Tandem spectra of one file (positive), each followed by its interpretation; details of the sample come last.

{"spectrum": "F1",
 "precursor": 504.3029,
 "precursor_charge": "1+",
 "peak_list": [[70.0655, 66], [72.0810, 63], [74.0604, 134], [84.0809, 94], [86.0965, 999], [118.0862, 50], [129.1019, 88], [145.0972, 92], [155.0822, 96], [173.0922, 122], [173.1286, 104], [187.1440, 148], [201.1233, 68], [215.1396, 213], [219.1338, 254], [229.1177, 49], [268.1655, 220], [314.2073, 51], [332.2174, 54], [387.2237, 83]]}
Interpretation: Likely formula C22H41N5O8 ([M+H]+, ion C22H42N5O8+). It comes off at 2.6 min.

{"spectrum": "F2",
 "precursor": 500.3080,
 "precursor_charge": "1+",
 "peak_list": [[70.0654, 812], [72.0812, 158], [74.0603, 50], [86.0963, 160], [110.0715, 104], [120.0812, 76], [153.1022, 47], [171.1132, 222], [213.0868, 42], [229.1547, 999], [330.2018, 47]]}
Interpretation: Assigned ions: 229.1547 C11H21N2O3+, 171.1132 C8H15N2O2+, 110.0715 C5H8N3+, 86.0963 C5H12N+, 72.0812 C4H10N+, 70.0654 C4H8N+. Likely formula C23H41N5O7 ([M+H]+, ion C23H42N5O7+). It comes off at 2.6 min.

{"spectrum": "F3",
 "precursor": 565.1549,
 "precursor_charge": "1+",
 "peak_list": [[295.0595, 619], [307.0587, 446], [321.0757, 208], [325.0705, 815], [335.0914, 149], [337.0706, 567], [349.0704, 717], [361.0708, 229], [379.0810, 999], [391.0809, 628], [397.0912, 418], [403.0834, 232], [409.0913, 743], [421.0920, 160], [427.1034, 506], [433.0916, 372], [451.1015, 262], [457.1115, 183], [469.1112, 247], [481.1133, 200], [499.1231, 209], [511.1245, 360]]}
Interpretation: Main product ions: 325.0705 C18H13O6+, 295.0595 C17H11O5+. Neutral formula C26H28O14 ([M+H]+); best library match Isoschaftoside, SMILES O=c1cc(-c2ccc(O)cc2)oc2c(C3OC(CO)C(O)C(O)C3O)c(O)c(C3OCC(O)C(O)C3O)c(O)c12. The spectrum does not separate it from Schaftoside (O=c1cc(-c2ccc(O)cc2)oc2c(C3OCC(O)C(O)C3O)c(O)c(C3OC(CO)C(O)C(O)C3O)c(O)c12). It comes off at 2.7 min.

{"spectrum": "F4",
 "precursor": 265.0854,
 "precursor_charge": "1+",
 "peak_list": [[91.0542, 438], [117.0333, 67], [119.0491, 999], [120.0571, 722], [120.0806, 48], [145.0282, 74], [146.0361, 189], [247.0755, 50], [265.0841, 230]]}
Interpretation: The ion is C17H13O3+. It comes off at 2.7 min.

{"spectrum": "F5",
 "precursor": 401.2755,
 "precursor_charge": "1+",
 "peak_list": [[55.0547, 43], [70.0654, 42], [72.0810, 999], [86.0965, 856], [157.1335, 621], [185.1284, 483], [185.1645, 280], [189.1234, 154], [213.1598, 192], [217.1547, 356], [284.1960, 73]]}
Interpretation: Likely formula C19H36N4O5 ([M+H]+, ion C19H37N4O5+). It comes off at 2.7 min.
Possible structures for C19H36N4O5 [M+H]+ (probability): CCC(C)C(NC(=O)C(C)N)C(=O)NC(C(=O)NC(C(=O)O)C(C)C)C(C)C: 29%; CC(C)CC(NC(=O)C(C)N)C(=O)NC(C(=O)NC(C(=O)O)C(C)C)C(C)C (in silico): 3%; other: 68%

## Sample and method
Source: Mus musculus
Acquired on: Q Exactive
Time: necropsy
Extract: methanol-water (1:1)
Treatment: MV
Latitude and longitude as deposited: 42.06 N, 87.67 W
Sleep: ad libitum
Method: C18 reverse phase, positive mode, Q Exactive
Material: stool
Strain: C57BL/6N
Project: ONR Primary - Stool
Tags: sleep, GNPS, ONR, Stool, Metabolomics
Repository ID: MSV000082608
